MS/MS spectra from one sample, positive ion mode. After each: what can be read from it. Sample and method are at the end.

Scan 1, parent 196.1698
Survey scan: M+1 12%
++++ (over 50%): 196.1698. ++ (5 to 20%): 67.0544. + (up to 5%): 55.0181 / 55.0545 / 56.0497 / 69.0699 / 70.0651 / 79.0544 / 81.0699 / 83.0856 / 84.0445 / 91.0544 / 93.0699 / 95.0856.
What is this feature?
Likely formula C12H21NO ([M+H]+, ion C12H22NO+). RT = 494 s Collision energy 57.
Ranked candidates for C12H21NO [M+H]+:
- 5-[(E)-oct-1-enyl]pyrrolidin-2-one, CCCCCCC=CC1CCC(=O)N1: 0.17
- none of these: 0.83

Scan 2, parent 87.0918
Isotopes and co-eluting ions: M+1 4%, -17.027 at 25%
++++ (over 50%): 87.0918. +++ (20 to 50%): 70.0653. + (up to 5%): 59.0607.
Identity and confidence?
Likely formula C4H10N2 ([M+H]+, ion C4H11N2+). RT = 495 s Collision energy 57.
Ranked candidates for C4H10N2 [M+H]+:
- Piperazine, C1CNCCN1: 0.35
- pyrrolidin-3-amine, NC1CCNC1: 0.20
- none of these: 0.45

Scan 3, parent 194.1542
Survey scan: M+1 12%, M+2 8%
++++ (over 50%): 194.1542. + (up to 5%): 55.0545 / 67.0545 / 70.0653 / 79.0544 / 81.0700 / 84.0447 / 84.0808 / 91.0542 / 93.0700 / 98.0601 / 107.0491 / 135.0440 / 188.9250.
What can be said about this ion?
Peaks explained: 98.0601 C5H8NO+, 93.0700 C7H9+, 81.0700 C6H9+, 79.0544 C6H7+, 70.0653 C4H8N+, 67.0545 C5H7+. Likely formula C12H19NO ([M+H]+, ion C12H20NO+). RT = 496 s Collision energy 57.
Ranked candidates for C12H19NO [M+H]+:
- 1-azatricyclo[7.3.1.05,13]tridecan-2-one, O=C1CCC2CCCC3CCCN1C32: 0.15
- 4-methyl-9-azatricyclo[7.3.0.03,5]dodecan-8-one, CC1C2CCC(=O)N3CCCC3CC12: 0.06
- C=CCC1CCCC(=O)N2CCCC12: 0.05
- none of these: 0.74

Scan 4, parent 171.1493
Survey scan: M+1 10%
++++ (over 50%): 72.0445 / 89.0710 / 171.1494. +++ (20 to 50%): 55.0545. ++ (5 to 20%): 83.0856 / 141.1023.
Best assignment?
Likely formula C9H18N2O ([M+H]+, ion C9H19N2O+). RT = 496 s Collision energy 57.
Ranked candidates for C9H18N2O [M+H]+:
- 3-Cyclohexyl-1,1-dimethylurea, CN(C)C(=O)NC1CCCCC1: 0.28
- none of these: 0.72

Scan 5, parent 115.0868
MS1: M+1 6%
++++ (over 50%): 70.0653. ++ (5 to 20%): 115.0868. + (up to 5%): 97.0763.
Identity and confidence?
Fragments: 97.0763 C5H9N2+, 70.0653 C4H8N+. Ion formula C5H11N2O+; adduct and structure open. Class: Carboxylic acids and derivatives. RT = 498 s Collision energy 57.
Ranked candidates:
- 3-aminopiperidin-2-one, NC1CCCNC1=O as [M+H]+: 0.34
- Ornithine, NCCCC(N)C(=O)O as [M+H-H2O]+: 0.28
- prolinamide, NC(=O)C1CCCN1 as [M+H]+: 0.07
- none of these: 0.31

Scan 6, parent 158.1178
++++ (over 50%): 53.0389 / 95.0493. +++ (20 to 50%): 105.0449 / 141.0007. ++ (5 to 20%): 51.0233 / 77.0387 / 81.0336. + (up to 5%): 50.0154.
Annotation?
Main product ions: 95.0493 C6H7O+, 77.0387 C6H5+, 53.0389 C4H5+. Ion formula C8H16NO2+; adduct and structure open. RT = 498 s Collision energy 57.

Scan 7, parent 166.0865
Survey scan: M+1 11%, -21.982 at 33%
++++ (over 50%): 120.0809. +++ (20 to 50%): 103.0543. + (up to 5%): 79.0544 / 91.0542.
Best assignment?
[M+H]+, C9H11NO2, NC(Cc1ccccc1)C(=O)O, Phenylalanine [level 2] Isomers are not excluded. Compound class: Carboxylic acids and derivatives. RT = 499 s Collision energy 57.

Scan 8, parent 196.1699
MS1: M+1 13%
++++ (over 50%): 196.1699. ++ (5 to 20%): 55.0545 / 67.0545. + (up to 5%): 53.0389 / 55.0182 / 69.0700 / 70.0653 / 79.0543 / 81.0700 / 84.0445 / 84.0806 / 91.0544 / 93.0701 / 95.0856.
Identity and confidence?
Likely formula C12H21NO ([M+H]+, ion C12H22NO+). RT = 499 s Collision energy 57.
Ranked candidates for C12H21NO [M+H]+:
- 5-[(E)-oct-1-enyl]pyrrolidin-2-one, CCCCCCC=CC1CCC(=O)N1: 0.17
- none of these: 0.83

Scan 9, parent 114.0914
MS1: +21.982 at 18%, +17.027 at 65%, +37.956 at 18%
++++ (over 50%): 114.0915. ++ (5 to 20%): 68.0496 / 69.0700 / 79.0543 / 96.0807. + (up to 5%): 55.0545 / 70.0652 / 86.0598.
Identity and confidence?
Ion formula C6H12NO+; adduct and structure open. RT = 500 s Collision energy 57.

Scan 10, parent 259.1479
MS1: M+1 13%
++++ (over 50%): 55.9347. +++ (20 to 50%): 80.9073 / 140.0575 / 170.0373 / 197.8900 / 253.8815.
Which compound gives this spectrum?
No annotation. RT = 501 s Collision energy 57.

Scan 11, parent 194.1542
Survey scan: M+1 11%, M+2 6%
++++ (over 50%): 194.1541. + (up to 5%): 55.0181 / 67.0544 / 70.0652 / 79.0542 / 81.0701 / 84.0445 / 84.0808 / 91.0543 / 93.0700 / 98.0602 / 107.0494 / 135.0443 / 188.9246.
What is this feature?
Likely formula C12H19NO ([M+H]+, ion C12H20NO+). RT = 501 s Collision energy 57.
Ranked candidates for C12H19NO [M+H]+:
- 1-azatricyclo[7.3.1.05,13]tridecan-2-one, O=C1CCC2CCCC3CCCN1C32: 0.15
- 4-methyl-9-azatricyclo[7.3.0.03,5]dodecan-8-one, CC1C2CCC(=O)N3CCCC3CC12: 0.06
- C=CCC1CCCC(=O)N2CCCC12: 0.05
- none of these: 0.74

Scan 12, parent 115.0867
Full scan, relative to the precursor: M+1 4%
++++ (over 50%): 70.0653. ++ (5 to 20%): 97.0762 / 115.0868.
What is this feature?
Likely formula C5H10N2O ([M+H]+, ion C5H11N2O+). Class: Carboxylic acids and derivatives. RT = 502 s Collision energy 57.
Ranked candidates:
- 3-aminopiperidin-2-one, NC1CCCNC1=O as [M+H]+: 0.28
- Ornithine, NCCCC(N)C(=O)O as [M+H-H2O]+: 0.18
- none of these: 0.54

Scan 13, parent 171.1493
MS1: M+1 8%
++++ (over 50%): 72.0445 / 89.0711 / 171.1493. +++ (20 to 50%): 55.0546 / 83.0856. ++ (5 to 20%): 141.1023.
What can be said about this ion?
Main product ions: 141.1023 C7H13N2O+, 89.0711 C3H9N2O+, 83.0856 C6H11+, 72.0445 C3H6NO+, 55.0546 C4H7+. Likely formula C9H18N2O ([M+H]+, ion C9H19N2O+). RT = 503 s Collision energy 57.
Ranked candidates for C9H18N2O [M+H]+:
- 3-Cyclohexyl-1,1-dimethylurea, CN(C)C(=O)NC1CCCCC1: 0.28
- none of these: 0.72

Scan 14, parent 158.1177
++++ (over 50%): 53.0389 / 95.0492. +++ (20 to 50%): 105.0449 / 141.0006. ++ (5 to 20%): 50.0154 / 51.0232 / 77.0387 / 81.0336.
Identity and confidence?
Assigned ions: 95.0492 C6H7O+, 77.0387 C6H5+, 53.0389 C4H5+, 51.0232 C4H3+. Ion formula C8H16NO2+; adduct and structure open. RT = 503 s Collision energy 57.

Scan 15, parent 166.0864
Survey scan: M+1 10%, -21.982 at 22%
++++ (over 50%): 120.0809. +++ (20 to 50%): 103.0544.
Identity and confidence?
Neutral losses: CH2O2 (formic acid (or H2O + CO)) to 120.0809. Diagnostic: 120.0809 phenylalanine immonium. Phenylalanine, C9H11NO2, [M+H]+, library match (level 2). SMILES NC(Cc1ccccc1)C(=O)O. Compound class: Organic acids and derivatives > Carboxylic acids and derivatives. RT = 504 s Collision energy 57.

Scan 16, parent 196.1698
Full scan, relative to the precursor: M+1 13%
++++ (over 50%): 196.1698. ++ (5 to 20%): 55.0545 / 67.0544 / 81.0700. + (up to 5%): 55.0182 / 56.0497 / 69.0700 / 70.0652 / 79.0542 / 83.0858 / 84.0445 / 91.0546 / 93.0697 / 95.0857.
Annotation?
Peaks explained: 95.0857 C7H11+, 84.0445 C4H6NO+, 81.0700 C6H9+, 69.0700 C5H9+, 67.0544 C5H7+, 55.0545 C4H7+. Likely formula C12H21NO ([M+H]+, ion C12H22NO+). RT = 504 s Collision energy 57.
Ranked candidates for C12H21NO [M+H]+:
- 5-[(E)-oct-1-enyl]pyrrolidin-2-one, CCCCCCC=CC1CCC(=O)N1: 0.16
- none of these: 0.84

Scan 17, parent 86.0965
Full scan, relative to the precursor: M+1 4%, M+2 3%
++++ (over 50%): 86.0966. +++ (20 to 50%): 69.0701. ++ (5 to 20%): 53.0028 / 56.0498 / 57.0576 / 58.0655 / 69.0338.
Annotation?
Ion formula C5H12N+; adduct and structure open. May be an in-source fragment. RT = 505 s Collision energy 57.

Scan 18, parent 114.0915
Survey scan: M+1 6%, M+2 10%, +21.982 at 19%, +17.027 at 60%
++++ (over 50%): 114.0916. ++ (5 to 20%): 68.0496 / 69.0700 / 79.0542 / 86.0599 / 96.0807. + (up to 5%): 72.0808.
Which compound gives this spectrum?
Likely formula C6H11NO ([M+H]+, ion C6H12NO+). RT = 506 s Collision energy 57.
Ranked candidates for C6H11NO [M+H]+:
- Caprolactam, OC1=NCCCCC1: 0.37
- none of these: 0.63

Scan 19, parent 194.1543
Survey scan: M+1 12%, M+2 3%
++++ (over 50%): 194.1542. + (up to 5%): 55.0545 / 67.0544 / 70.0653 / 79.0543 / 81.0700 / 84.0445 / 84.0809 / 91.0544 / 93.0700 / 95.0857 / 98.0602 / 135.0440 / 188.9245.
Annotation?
Likely formula C12H19NO ([M+H]+, ion C12H20NO+). RT = 506 s Collision energy 57.
Ranked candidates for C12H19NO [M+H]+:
- 1-azatricyclo[7.3.1.05,13]tridecan-2-one, O=C1CCC2CCCC3CCCN1C32: 0.15
- 4-methyl-9-azatricyclo[7.3.0.03,5]dodecan-8-one, CC1C2CCC(=O)N3CCCC3CC12: 0.06
- C=CCC1CCCC(=O)N2CCCC12: 0.05
- none of these: 0.74

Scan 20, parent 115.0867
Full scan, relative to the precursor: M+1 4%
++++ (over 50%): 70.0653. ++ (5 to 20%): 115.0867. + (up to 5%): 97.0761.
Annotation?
Ion formula C5H11N2O+; adduct and structure open. Class: Carboxylic acids and derivatives. RT = 508 s Collision energy 57.
Ranked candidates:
- 3-aminopiperidin-2-one, NC1CCCNC1=O as [M+H]+: 0.34
- Ornithine, NCCCC(N)C(=O)O as [M+H-H2O]+: 0.28
- prolinamide, NC(=O)C1CCCN1 as [M+H]+: 0.07
- none of these: 0.31

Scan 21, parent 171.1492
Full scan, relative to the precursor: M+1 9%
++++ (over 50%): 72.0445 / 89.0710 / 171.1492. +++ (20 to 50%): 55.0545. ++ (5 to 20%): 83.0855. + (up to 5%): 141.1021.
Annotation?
Likely formula C9H18N2O ([M+H]+, ion C9H19N2O+). RT = 508 s Collision energy 57.
Ranked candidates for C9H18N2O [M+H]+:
- 3-Cyclohexyl-1,1-dimethylurea, CN(C)C(=O)NC1CCCCC1: 0.28
- none of these: 0.72

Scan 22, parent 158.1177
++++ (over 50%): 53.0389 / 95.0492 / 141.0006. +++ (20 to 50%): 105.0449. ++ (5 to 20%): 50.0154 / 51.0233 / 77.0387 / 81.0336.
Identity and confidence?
Assigned ions: 95.0492 C6H7O+, 77.0387 C6H5+, 53.0389 C4H5+, 51.0233 C4H3+. Ion formula C8H16NO2+; adduct and structure open. RT = 508 s Collision energy 57.

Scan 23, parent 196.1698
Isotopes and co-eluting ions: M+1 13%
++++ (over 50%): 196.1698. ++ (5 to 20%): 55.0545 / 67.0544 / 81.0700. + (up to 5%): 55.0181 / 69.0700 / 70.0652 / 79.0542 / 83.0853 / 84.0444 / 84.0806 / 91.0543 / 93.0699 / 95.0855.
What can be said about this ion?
Likely formula C12H21NO ([M+H]+, ion C12H22NO+). RT = 509 s Collision energy 57.
Ranked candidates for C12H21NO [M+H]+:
- 5-[(E)-oct-1-enyl]pyrrolidin-2-one, CCCCCCC=CC1CCC(=O)N1: 0.16
- none of these: 0.84

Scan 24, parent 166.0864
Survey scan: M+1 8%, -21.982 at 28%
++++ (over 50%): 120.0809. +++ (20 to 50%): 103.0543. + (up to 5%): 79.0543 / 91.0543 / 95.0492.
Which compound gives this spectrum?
C9H11NO2, seen as [M+H]+. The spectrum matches Phenylalanine, NC(Cc1ccccc1)C(=O)O (MSI level 2). (Organic acids and derivatives / Carboxylic acids and derivatives). RT = 509 s Collision energy 57.

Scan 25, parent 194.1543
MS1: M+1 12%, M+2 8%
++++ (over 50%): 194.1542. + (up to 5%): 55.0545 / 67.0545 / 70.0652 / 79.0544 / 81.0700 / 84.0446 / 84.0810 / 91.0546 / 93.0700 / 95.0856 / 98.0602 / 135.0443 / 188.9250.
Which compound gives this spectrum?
Peaks explained: 98.0602 C5H8NO+, 93.0700 C7H9+, 81.0700 C6H9+, 79.0544 C6H7+, 70.0652 C4H8N+, 67.0545 C5H7+. Likely formula C12H19NO ([M+H]+, ion C12H20NO+). RT = 511 s Collision energy 57.
Ranked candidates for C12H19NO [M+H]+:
- 1-azatricyclo[7.3.1.05,13]tridecan-2-one, O=C1CCC2CCCC3CCCN1C32: 0.15
- 4-methyl-9-azatricyclo[7.3.0.03,5]dodecan-8-one, CC1C2CCC(=O)N3CCCC3CC12: 0.06
- C=CCC1CCCC(=O)N2CCCC12: 0.05
- none of these: 0.74

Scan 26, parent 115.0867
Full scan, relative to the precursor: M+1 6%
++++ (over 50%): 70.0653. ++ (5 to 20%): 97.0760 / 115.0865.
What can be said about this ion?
Ion formula C5H11N2O+; adduct and structure open. Class: Carboxylic acids and derivatives. RT = 512 s Collision energy 57.
Ranked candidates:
- 3-aminopiperidin-2-one, NC1CCCNC1=O as [M+H]+: 0.15
- Ornithine, NCCCC(N)C(=O)O as [M+H-H2O]+: 0.15
- prolinamide, NC(=O)C1CCCN1 as [M+H]+: 0.04
- none of these: 0.66

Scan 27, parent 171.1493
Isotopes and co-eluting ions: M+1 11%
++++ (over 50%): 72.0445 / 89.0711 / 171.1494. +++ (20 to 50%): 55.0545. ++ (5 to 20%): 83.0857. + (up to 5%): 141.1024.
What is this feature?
Assigned ions: 141.1024 C7H13N2O+, 89.0711 C3H9N2O+, 83.0857 C6H11+, 72.0445 C3H6NO+, 55.0545 C4H7+. Likely formula C9H18N2O ([M+H]+, ion C9H19N2O+). RT = 513 s Collision energy 57.
Ranked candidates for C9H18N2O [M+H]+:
- 3-Cyclohexyl-1,1-dimethylurea, CN(C)C(=O)NC1CCCCC1: 0.28
- none of these: 0.72

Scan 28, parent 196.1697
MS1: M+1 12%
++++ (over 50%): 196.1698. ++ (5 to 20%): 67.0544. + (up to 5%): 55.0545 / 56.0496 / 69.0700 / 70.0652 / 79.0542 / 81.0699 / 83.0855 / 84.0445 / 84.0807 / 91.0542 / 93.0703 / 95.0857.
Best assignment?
Likely formula C12H21NO ([M+H]+, ion C12H22NO+). RT = 513 s Collision energy 57.
Ranked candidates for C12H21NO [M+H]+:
- 5-[(E)-oct-1-enyl]pyrrolidin-2-one, CCCCCCC=CC1CCC(=O)N1: 0.16
- none of these: 0.84

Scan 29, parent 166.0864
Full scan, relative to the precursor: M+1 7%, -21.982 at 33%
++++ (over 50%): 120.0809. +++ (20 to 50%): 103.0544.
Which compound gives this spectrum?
Putatively Phenylalanine (C9H11NO2, [M+H]+): NC(Cc1ccccc1)C(=O)O. Compound class: Carboxylic acids and derivatives. RT = 514 s Collision energy 57.

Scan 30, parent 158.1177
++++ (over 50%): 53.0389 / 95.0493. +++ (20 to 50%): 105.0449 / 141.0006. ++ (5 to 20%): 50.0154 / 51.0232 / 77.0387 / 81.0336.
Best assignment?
Fragment formulas: 95.0493 C6H7O+, 77.0387 C6H5+, 53.0389 C4H5+, 51.0232 C4H3+. Ion formula C8H16NO2+; adduct and structure open. RT = 514 s Collision energy 57.

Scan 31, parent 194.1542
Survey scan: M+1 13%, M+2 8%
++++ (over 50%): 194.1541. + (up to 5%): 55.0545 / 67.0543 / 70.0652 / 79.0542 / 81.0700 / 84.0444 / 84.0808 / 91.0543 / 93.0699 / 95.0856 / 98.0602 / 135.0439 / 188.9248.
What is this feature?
Fragment formulas: 70.0652 C4H8N+, 67.0543 C5H7+. Likely formula C12H19NO ([M+H]+, ion C12H20NO+). RT = 517 s Collision energy 57.
Ranked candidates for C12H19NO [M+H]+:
- 1-azatricyclo[7.3.1.05,13]tridecan-2-one, O=C1CCC2CCCC3CCCN1C32: 0.15
- 4-methyl-9-azatricyclo[7.3.0.03,5]dodecan-8-one, CC1C2CCC(=O)N3CCCC3CC12: 0.06
- C=CCC1CCCC(=O)N2CCCC12: 0.05
- none of these: 0.74

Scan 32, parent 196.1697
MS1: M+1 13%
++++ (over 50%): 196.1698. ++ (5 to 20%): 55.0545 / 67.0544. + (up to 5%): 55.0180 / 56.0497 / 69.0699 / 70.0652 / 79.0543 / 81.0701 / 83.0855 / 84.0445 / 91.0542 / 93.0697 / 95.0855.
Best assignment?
Ion formula C12H22NO+; adduct and structure open. RT = 518 s Collision energy 57.

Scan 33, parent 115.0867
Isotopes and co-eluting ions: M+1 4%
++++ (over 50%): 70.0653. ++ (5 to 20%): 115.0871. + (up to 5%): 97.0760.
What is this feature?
Ion formula C5H11N2O+; adduct and structure open. Class: Carboxylic acids and derivatives. RT = 518 s Collision energy 57.
Ranked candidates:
- 3-aminopiperidin-2-one, NC1CCCNC1=O as [M+H]+: 0.34
- Ornithine, NCCCC(N)C(=O)O as [M+H-H2O]+: 0.28
- prolinamide, NC(=O)C1CCCN1 as [M+H]+: 0.07
- none of these: 0.31

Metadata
Source given for the study: Eggerthella lenta
MS platform: Thermo Q Exactive HF hybrid Orbitrap
Sample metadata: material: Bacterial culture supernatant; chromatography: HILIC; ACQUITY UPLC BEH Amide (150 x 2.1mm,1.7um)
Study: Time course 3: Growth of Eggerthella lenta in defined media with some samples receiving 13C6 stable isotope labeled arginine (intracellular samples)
